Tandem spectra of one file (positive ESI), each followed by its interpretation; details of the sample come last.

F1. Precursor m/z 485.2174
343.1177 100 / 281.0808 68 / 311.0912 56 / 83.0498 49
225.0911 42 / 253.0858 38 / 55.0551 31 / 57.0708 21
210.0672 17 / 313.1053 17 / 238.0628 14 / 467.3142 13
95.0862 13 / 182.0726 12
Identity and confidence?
Ion formula probably C27H33O8+. (p = 0.60). Collision energy 27.5.
Peak formulas, by exact mass: m/z 343.1177 C19H19O6+; m/z 311.0912 C18H15O5+; m/z 281.0808 C17H13O4+; m/z 253.0858 C16H13O3+; m/z 238.0628 C15H10O3+•; m/z 225.0911 C15H13O2+; m/z 210.0672 C14H10O2+•; m/z 182.0726 C13H10O+•; m/z 95.0862 C7H11+; m/z 83.0498 C5H7O+; m/z 57.0708 C4H9+; m/z 55.0551 C4H7+

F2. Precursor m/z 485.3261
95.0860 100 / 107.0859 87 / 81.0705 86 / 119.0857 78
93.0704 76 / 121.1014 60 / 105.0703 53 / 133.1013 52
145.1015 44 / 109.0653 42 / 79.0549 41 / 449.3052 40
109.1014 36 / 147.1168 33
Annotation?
The ion is C30H45O5+. (p = 1.00). Collision energy 27.5.
Peak formulas, by exact mass: m/z 449.3052 C30H41O3+ (2 H2O lost); m/z 147.1168 C11H15+; m/z 145.1015 C11H13+; m/z 133.1013 C10H13+; m/z 121.1014 C9H13+; m/z 119.0857 C9H11+; m/z 109.1014 C8H13+; m/z 109.0653 C7H9O+; m/z 107.0859 C8H11+; m/z 105.0703 C8H9+; m/z 95.0860 C7H11+; m/z 93.0704 C7H9+; m/z 81.0705 C6H9+; m/z 79.0549 C6H7+

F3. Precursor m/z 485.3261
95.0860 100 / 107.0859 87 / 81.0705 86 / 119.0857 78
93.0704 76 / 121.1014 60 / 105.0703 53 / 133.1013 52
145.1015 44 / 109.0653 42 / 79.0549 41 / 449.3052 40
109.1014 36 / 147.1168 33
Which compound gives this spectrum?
The ion is C30H45O5+. (p = 1.00). Collision energy 27.5.
Peak formulas, by exact mass: m/z 449.3052 C30H41O3+ (2 H2O lost); m/z 147.1168 C11H15+; m/z 145.1015 C11H13+; m/z 133.1013 C10H13+; m/z 121.1014 C9H13+; m/z 119.0857 C9H11+; m/z 109.1014 C8H13+; m/z 109.0653 C7H9O+; m/z 107.0859 C8H11+; m/z 105.0703 C8H9+; m/z 95.0860 C7H11+; m/z 93.0704 C7H9+; m/z 81.0705 C6H9+; m/z 79.0549 C6H7+

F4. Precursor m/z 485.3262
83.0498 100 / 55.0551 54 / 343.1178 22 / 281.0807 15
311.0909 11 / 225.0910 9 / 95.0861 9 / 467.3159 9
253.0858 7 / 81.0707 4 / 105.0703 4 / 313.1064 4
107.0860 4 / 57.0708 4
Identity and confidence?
The ion is C30H45O5+. (p = 1.00). Collision energy 27.5.
Peak formulas, by exact mass: m/z 467.3159 C30H43O4+ (H2O lost); m/z 253.0858 C16H13O3+; m/z 225.0910 C15H13O2+; m/z 95.0861 C7H11+; m/z 83.0498 C5H7O+; m/z 55.0551 C4H7+

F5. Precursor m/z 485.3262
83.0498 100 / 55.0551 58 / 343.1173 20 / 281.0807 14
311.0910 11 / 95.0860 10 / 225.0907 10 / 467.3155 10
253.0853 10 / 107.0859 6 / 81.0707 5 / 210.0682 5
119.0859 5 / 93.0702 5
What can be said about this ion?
The ion is C30H45O5+. (p = 1.00). Collision energy 27.5.
Peak formulas, by exact mass: m/z 467.3155 C30H43O4+ (H2O lost); m/z 225.0907 C15H13O2+; m/z 119.0859 C9H11+; m/z 107.0859 C8H11+; m/z 95.0860 C7H11+; m/z 93.0702 C7H9+; m/z 83.0498 C5H7O+; m/z 81.0707 C6H9+; m/z 55.0551 C4H7+

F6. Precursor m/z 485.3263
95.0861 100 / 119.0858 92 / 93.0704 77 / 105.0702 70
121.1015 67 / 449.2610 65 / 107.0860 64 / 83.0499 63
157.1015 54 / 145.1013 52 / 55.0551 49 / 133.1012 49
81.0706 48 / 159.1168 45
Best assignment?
The ion is C30H45O5+. (p = 1.00). Collision energy 27.5.
Peak formulas, by exact mass: m/z 159.1168 C12H15+; m/z 157.1015 C12H13+; m/z 145.1013 C11H13+; m/z 133.1012 C10H13+; m/z 121.1015 C9H13+; m/z 119.0858 C9H11+; m/z 107.0860 C8H11+; m/z 105.0702 C8H9+; m/z 95.0861 C7H11+; m/z 93.0704 C7H9+; m/z 83.0499 C5H7O+; m/z 81.0706 C6H9+; m/z 55.0551 C4H7+

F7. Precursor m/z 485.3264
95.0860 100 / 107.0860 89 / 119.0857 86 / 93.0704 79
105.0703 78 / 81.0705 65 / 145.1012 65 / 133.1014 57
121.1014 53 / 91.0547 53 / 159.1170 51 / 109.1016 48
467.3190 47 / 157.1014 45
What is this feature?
The ion is C30H45O5+. (p = 1.00). Collision energy 27.5.
Peak formulas, by exact mass: m/z 159.1170 C12H15+; m/z 157.1014 C12H13+; m/z 145.1012 C11H13+; m/z 133.1014 C10H13+; m/z 121.1014 C9H13+; m/z 119.0857 C9H11+; m/z 109.1016 C8H13+; m/z 107.0860 C8H11+; m/z 105.0703 C8H9+; m/z 95.0860 C7H11+; m/z 93.0704 C7H9+; m/z 91.0547 C7H7+; m/z 81.0705 C6H9+

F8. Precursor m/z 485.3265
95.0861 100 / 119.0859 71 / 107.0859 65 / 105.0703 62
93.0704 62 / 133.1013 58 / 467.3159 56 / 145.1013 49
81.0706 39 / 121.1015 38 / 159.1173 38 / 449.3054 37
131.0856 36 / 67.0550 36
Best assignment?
The ion is C30H45O5+. (p = 1.00). Collision energy 27.5.
Peak formulas, by exact mass: m/z 467.3159 C30H43O4+ (H2O lost); m/z 449.3054 C30H41O3+ (2 H2O lost); m/z 159.1173 C12H15+; m/z 145.1013 C11H13+; m/z 133.1013 C10H13+; m/z 131.0856 C10H11+; m/z 121.1015 C9H13+; m/z 119.0859 C9H11+; m/z 107.0859 C8H11+; m/z 105.0703 C8H9+; m/z 95.0861 C7H11+; m/z 93.0704 C7H9+; m/z 81.0706 C6H9+; m/z 67.0550 C5H7+

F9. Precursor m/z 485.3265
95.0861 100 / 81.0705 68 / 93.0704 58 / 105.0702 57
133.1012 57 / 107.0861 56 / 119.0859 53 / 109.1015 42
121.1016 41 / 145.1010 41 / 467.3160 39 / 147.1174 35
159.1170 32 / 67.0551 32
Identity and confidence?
The ion is C30H45O5+. (p = 1.00). Collision energy 27.5.
Peak formulas, by exact mass: m/z 467.3160 C30H43O4+ (H2O lost); m/z 159.1170 C12H15+; m/z 147.1174 C11H15+; m/z 145.1010 C11H13+; m/z 133.1012 C10H13+; m/z 121.1016 C9H13+; m/z 119.0859 C9H11+; m/z 109.1015 C8H13+; m/z 107.0861 C8H11+; m/z 105.0702 C8H9+; m/z 95.0861 C7H11+; m/z 93.0704 C7H9+; m/z 81.0705 C6H9+; m/z 67.0551 C5H7+

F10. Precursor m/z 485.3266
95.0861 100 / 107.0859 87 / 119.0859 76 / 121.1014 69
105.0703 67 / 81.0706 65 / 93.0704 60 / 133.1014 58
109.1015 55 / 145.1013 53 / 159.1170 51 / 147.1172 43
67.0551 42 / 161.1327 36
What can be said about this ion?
The ion is C30H45O5+. (p = 1.00). Collision energy 27.5.
Peak formulas, by exact mass: m/z 161.1327 C12H17+; m/z 159.1170 C12H15+; m/z 147.1172 C11H15+; m/z 145.1013 C11H13+; m/z 133.1014 C10H13+; m/z 121.1014 C9H13+; m/z 119.0859 C9H11+; m/z 109.1015 C8H13+; m/z 107.0859 C8H11+; m/z 105.0703 C8H9+; m/z 95.0861 C7H11+; m/z 93.0704 C7H9+; m/z 81.0706 C6H9+; m/z 67.0551 C5H7+

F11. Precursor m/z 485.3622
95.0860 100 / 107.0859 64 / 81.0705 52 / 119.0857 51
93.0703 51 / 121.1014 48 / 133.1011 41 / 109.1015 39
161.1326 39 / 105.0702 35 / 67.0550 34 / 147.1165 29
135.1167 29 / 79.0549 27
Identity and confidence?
The ion is C31H49O4+. Class: Prenol lipids. (p = 1.00). Collision energy 27.5.
Peak formulas, by exact mass: m/z 161.1326 C12H17+; m/z 147.1165 C11H15+; m/z 135.1167 C10H15+; m/z 133.1011 C10H13+; m/z 121.1014 C9H13+; m/z 119.0857 C9H11+; m/z 109.1015 C8H13+; m/z 107.0859 C8H11+; m/z 105.0702 C8H9+; m/z 95.0860 C7H11+; m/z 93.0703 C7H9+; m/z 81.0705 C6H9+; m/z 79.0549 C6H7+; m/z 67.0550 C5H7+

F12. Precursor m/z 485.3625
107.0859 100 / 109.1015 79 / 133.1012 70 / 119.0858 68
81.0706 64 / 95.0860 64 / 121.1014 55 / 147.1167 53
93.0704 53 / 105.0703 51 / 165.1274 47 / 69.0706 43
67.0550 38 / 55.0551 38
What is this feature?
The ion is C31H49O4+. (p = 1.00). Collision energy 27.5.
Peak formulas, by exact mass: m/z 165.1274 C11H17O+; m/z 147.1167 C11H15+; m/z 133.1012 C10H13+; m/z 121.1014 C9H13+; m/z 119.0858 C9H11+; m/z 109.1015 C8H13+; m/z 107.0859 C8H11+; m/z 105.0703 C8H9+; m/z 95.0860 C7H11+; m/z 93.0704 C7H9+; m/z 81.0706 C6H9+; m/z 69.0706 C5H9+; m/z 67.0550 C5H7+; m/z 55.0551 C4H7+

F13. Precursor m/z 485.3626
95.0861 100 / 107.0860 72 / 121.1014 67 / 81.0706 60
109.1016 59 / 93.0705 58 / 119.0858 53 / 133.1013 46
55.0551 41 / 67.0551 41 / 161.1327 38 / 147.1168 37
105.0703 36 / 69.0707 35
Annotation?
The ion is C31H49O4+. Class: Prenol lipids. (p = 1.00). Collision energy 27.5.
Peak formulas, by exact mass: m/z 161.1327 C12H17+; m/z 147.1168 C11H15+; m/z 133.1013 C10H13+; m/z 121.1014 C9H13+; m/z 119.0858 C9H11+; m/z 109.1016 C8H13+; m/z 107.0860 C8H11+; m/z 105.0703 C8H9+; m/z 95.0861 C7H11+; m/z 93.0705 C7H9+; m/z 81.0706 C6H9+; m/z 69.0707 C5H9+; m/z 67.0551 C5H7+; m/z 55.0551 C4H7+

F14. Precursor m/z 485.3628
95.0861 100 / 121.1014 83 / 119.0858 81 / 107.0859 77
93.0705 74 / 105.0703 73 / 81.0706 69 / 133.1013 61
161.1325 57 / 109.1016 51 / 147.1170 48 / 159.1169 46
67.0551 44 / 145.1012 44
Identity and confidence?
The ion is C31H49O4+. Class: Prenol lipids. (p = 1.00). Collision energy 27.5.
Peak formulas, by exact mass: m/z 161.1325 C12H17+; m/z 159.1169 C12H15+; m/z 147.1170 C11H15+; m/z 145.1012 C11H13+; m/z 133.1013 C10H13+; m/z 121.1014 C9H13+; m/z 119.0858 C9H11+; m/z 109.1016 C8H13+; m/z 107.0859 C8H11+; m/z 105.0703 C8H9+; m/z 95.0861 C7H11+; m/z 93.0705 C7H9+; m/z 81.0706 C6H9+; m/z 67.0551 C5H7+

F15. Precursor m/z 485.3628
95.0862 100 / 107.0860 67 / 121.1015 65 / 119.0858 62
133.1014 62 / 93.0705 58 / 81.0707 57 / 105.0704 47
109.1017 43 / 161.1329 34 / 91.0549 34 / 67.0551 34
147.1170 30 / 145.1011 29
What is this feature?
The ion is C31H49O4+. Class: Prenol lipids. (p = 1.00). Collision energy 27.5.
Peak formulas, by exact mass: m/z 161.1329 C12H17+; m/z 147.1170 C11H15+; m/z 145.1011 C11H13+; m/z 133.1014 C10H13+; m/z 121.1015 C9H13+; m/z 119.0858 C9H11+; m/z 109.1017 C8H13+; m/z 107.0860 C8H11+; m/z 105.0704 C8H9+; m/z 95.0862 C7H11+; m/z 93.0705 C7H9+; m/z 91.0549 C7H7+; m/z 81.0707 C6H9+; m/z 67.0551 C5H7+

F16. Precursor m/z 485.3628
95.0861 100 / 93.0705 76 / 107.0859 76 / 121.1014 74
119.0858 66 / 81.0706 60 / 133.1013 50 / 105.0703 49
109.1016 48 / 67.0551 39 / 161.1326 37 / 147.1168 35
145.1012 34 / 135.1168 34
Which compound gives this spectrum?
The ion is C31H49O4+. Class: Prenol lipids. (p = 1.00). Collision energy 27.5.
Peak formulas, by exact mass: m/z 161.1326 C12H17+; m/z 147.1168 C11H15+; m/z 145.1012 C11H13+; m/z 135.1168 C10H15+; m/z 133.1013 C10H13+; m/z 121.1014 C9H13+; m/z 119.0858 C9H11+; m/z 109.1016 C8H13+; m/z 107.0859 C8H11+; m/z 105.0703 C8H9+; m/z 95.0861 C7H11+; m/z 93.0705 C7H9+; m/z 81.0706 C6H9+; m/z 67.0551 C5H7+

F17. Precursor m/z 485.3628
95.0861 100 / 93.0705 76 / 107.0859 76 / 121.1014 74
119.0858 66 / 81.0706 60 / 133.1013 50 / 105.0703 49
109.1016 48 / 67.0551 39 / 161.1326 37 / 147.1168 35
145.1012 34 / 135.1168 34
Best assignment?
The ion is C31H49O4+. Class: Prenol lipids. (p = 1.00). Collision energy 27.5.
Peak formulas, by exact mass: m/z 161.1326 C12H17+; m/z 147.1168 C11H15+; m/z 145.1012 C11H13+; m/z 135.1168 C10H15+; m/z 133.1013 C10H13+; m/z 121.1014 C9H13+; m/z 119.0858 C9H11+; m/z 109.1016 C8H13+; m/z 107.0859 C8H11+; m/z 105.0703 C8H9+; m/z 95.0861 C7H11+; m/z 93.0705 C7H9+; m/z 81.0706 C6H9+; m/z 67.0551 C5H7+

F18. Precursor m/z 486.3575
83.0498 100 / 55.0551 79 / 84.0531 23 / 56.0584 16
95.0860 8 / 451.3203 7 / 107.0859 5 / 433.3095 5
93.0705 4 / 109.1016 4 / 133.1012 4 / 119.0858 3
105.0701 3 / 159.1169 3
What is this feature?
Ion C30H48NO4+, likely [M+NH4]+ of C30H44O4; structure open. (p = 0.96). Collision energy 27.5.
Possible structures for C30H44O4 [M+NH4]+ (probability): 0.19 Ganoderic acid dm, CC(=CCCC(C)C1CCC2(C)C3=C(CCC12C)C1(C)CCC(=O)C(C)(C)C1CC3=O)C(=O)O; 0.06 CC(C)=CC(=O)CC(C)C1C(=O)CC2(C)C3CCC4C(C)(C)OC(=O)CCC45CC35CCC12C; 0.75 other
Peak formulas, by exact mass: m/z 451.3203 C30H43O3+ (H2O + NH3 lost); m/z 433.3095 C30H41O2+ (2 H2O + NH3 lost); m/z 107.0859 C8H11+; m/z 95.0860 C7H11+; m/z 93.0705 C7H9+; m/z 83.0498 C5H7O+; m/z 55.0551 C4H7+

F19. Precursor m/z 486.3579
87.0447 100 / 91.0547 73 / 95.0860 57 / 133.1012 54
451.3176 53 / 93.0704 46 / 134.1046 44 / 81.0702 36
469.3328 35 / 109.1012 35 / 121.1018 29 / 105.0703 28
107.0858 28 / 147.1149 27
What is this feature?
The ion is C30H48NO4+. (p = 1.00). Collision energy 27.5.
Peak formulas, by exact mass: m/z 469.3328 C30H45O4+ (NH3 lost); m/z 133.1012 C10H13+; m/z 121.1018 C9H13+; m/z 109.1012 C8H13+; m/z 107.0858 C8H11+; m/z 105.0703 C8H9+; m/z 95.0860 C7H11+; m/z 93.0704 C7H9+; m/z 91.0547 C7H7+; m/z 87.0447 C4H7O2+; m/z 81.0702 C6H9+

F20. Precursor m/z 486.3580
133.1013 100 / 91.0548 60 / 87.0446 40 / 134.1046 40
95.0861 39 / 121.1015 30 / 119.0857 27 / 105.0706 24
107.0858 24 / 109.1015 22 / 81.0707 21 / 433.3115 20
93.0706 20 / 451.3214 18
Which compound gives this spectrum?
The ion is C30H48NO4+. (p = 1.00). Collision energy 27.5.
Peak formulas, by exact mass: m/z 451.3214 C30H43O3+ (H2O + NH3 lost); m/z 433.3115 C30H41O2+ (2 H2O + NH3 lost); m/z 133.1013 C10H13+; m/z 121.1015 C9H13+; m/z 119.0857 C9H11+; m/z 109.1015 C8H13+; m/z 107.0858 C8H11+; m/z 105.0706 C8H9+; m/z 95.0861 C7H11+; m/z 93.0706 C7H9+; m/z 91.0548 C7H7+; m/z 87.0446 C4H7O2+; m/z 81.0707 C6H9+

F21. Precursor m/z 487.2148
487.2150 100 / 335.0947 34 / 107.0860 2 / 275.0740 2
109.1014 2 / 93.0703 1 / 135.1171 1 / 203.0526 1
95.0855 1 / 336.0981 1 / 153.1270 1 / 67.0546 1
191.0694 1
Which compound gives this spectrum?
Ion C21H36NaO11+, likely [M+Na]+ of C21H36O11; structure open. (p = 0.94). Collision energy 27.5.
Peak formulas, by exact mass: m/z 487.2150 C21H36NaO11+ precursor; m/z 335.0947 C11H20NaO10+; m/z 275.0740 C9H16NaO8+; m/z 109.1014 C8H13+; m/z 107.0860 C8H11+

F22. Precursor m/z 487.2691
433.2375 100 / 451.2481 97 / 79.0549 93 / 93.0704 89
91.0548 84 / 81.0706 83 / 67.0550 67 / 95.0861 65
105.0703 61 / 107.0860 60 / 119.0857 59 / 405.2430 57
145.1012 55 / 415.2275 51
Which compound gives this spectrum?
The ion is C28H39O7+. (p = 1.00). Collision energy 27.5.
Peak formulas, by exact mass: m/z 451.2481 C28H35O5+ (2 H2O lost); m/z 433.2375 C28H33O4+ (3 H2O lost); m/z 415.2275 C28H31O3+ (H8O4 lost); m/z 405.2430 C27H33O3+ (CH6O4 lost); m/z 145.1012 C11H13+; m/z 119.0857 C9H11+; m/z 107.0860 C8H11+; m/z 105.0703 C8H9+; m/z 95.0861 C7H11+; m/z 93.0704 C7H9+; m/z 91.0548 C7H7+; m/z 81.0706 C6H9+; m/z 79.0549 C6H7+; m/z 67.0550 C5H7+

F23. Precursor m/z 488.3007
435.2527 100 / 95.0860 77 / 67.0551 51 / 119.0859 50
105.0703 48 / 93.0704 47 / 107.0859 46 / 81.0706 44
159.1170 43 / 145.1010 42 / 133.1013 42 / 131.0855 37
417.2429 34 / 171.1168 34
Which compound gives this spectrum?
The ion is C28H42NO6+. (p = 0.99). Collision energy 27.5.
Peak formulas, by exact mass: m/z 435.2527 C28H35O4+ (2 H2O + NH3 lost); m/z 417.2429 C28H33O3+ (H9NO3 lost); m/z 171.1168 C13H15+; m/z 159.1170 C12H15+; m/z 145.1010 C11H13+; m/z 133.1013 C10H13+; m/z 131.0855 C10H11+; m/z 119.0859 C9H11+; m/z 107.0859 C8H11+; m/z 105.0703 C8H9+; m/z 95.0860 C7H11+; m/z 93.0704 C7H9+; m/z 81.0706 C6H9+; m/z 67.0551 C5H7+

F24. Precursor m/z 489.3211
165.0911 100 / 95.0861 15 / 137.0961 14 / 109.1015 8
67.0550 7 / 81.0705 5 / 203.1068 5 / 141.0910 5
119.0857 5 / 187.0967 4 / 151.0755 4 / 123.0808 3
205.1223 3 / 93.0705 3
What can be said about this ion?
The ion is C29H45O6+. Class: Prenol lipids. (p = 0.99). Collision energy 27.5.
Peak formulas, by exact mass: m/z 203.1068 C13H15O2+; m/z 187.0967 C9H15O4+; m/z 165.0911 C10H13O2+; m/z 151.0755 C9H11O2+; m/z 141.0910 C8H13O2+; m/z 137.0961 C9H13O+; m/z 119.0857 C9H11+; m/z 109.1015 C8H13+; m/z 95.0861 C7H11+; m/z 81.0705 C6H9+; m/z 67.0550 C5H7+

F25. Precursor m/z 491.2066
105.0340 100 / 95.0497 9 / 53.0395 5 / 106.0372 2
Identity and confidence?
Unassigned. Collision energy 27.5.

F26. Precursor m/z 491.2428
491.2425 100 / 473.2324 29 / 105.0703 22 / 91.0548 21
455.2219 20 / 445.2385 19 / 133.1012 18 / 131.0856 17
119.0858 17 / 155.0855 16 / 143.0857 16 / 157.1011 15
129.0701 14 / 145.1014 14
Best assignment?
The ion is C30H35O6+. (p = 0.99). Collision energy 27.5.
Peak formulas, by exact mass: m/z 491.2425 C30H35O6+ precursor; m/z 473.2324 C30H33O5+ (H2O lost); m/z 455.2219 C30H31O4+ (2 H2O lost); m/z 445.2385 C29H33O4+ (CH2O2 lost); m/z 157.1011 C12H13+; m/z 155.0855 C12H11+; m/z 145.1014 C11H13+; m/z 143.0857 C11H11+; m/z 133.1012 C10H13+; m/z 131.0856 C10H11+; m/z 129.0701 C10H9+; m/z 119.0858 C9H11+; m/z 105.0703 C8H9+; m/z 91.0548 C7H7+

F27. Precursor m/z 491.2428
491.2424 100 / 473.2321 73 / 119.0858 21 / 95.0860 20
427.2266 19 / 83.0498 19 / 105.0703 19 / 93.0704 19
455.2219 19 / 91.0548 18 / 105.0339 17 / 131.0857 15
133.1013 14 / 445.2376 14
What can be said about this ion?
The ion is C30H35O6+. (p = 0.99). Collision energy 27.5.
Peak formulas, by exact mass: m/z 491.2424 C30H35O6+ precursor; m/z 473.2321 C30H33O5+ (H2O lost); m/z 455.2219 C30H31O4+ (2 H2O lost); m/z 445.2376 C29H33O4+ (CH2O2 lost); m/z 427.2266 C29H31O3+ (CH2O2 + H2O lost); m/z 133.1013 C10H13+; m/z 131.0857 C10H11+; m/z 119.0858 C9H11+; m/z 105.0703 C8H9+; m/z 105.0339 C7H5O+; m/z 95.0860 C7H11+; m/z 93.0704 C7H9+; m/z 91.0548 C7H7+; m/z 83.0498 C5H7O+

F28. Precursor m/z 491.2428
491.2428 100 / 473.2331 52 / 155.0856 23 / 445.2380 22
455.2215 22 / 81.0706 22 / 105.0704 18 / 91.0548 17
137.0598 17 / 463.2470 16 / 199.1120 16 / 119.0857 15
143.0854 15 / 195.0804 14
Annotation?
The ion is C30H35O6+. (p = 0.99). Collision energy 27.5.
Peak formulas, by exact mass: m/z 491.2428 C30H35O6+ precursor; m/z 473.2331 C30H33O5+ (H2O lost); m/z 455.2215 C30H31O4+ (2 H2O lost); m/z 445.2380 C29H33O4+ (CH2O2 lost); m/z 199.1120 C14H15O+; m/z 195.0804 C14H11O+; m/z 155.0856 C12H11+; m/z 143.0854 C11H11+; m/z 137.0598 C8H9O2+; m/z 119.0857 C9H11+; m/z 105.0704 C8H9+; m/z 91.0548 C7H7+; m/z 81.0706 C6H9+

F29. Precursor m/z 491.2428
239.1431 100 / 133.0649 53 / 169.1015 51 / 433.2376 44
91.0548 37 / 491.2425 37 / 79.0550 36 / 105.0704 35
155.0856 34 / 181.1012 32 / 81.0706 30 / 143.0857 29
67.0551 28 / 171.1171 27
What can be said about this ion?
Ion formula probably C30H35O6+. (p = 0.88). Collision energy 27.5.
Peak formulas, by exact mass: m/z 491.2425 C30H35O6+ precursor; m/z 433.2376 C28H33O4+ (C2H2O2 lost); m/z 239.1431 C17H19O+; m/z 181.1012 C14H13+; m/z 171.1171 C13H15+; m/z 169.1015 C13H13+; m/z 155.0856 C12H11+; m/z 143.0857 C11H11+; m/z 133.0649 C9H9O+; m/z 105.0704 C8H9+; m/z 91.0548 C7H7+; m/z 81.0706 C6H9+; m/z 79.0550 C6H7+; m/z 67.0551 C5H7+

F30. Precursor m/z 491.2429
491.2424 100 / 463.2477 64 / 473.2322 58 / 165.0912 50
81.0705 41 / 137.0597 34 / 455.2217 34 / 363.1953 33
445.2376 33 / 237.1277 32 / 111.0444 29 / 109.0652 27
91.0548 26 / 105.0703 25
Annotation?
The ion is C30H35O6+. (p = 0.98). Collision energy 27.5.
Peak formulas, by exact mass: m/z 491.2424 C30H35O6+ precursor; m/z 473.2322 C30H33O5+ (H2O lost); m/z 463.2477 C29H35O5+ (CO lost); m/z 455.2217 C30H31O4+ (2 H2O lost); m/z 445.2376 C29H33O4+ (CH2O2 lost); m/z 363.1953 C24H27O3+; m/z 237.1277 C17H17O+; m/z 165.0912 C10H13O2+; m/z 137.0597 C8H9O2+; m/z 111.0444 C6H7O2+; m/z 109.0652 C7H9O+; m/z 105.0703 C8H9+; m/z 91.0548 C7H7+; m/z 81.0705 C6H9+

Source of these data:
Study organism: Schisandra chinensis
Mass spectrometer: Q Exactive
Project: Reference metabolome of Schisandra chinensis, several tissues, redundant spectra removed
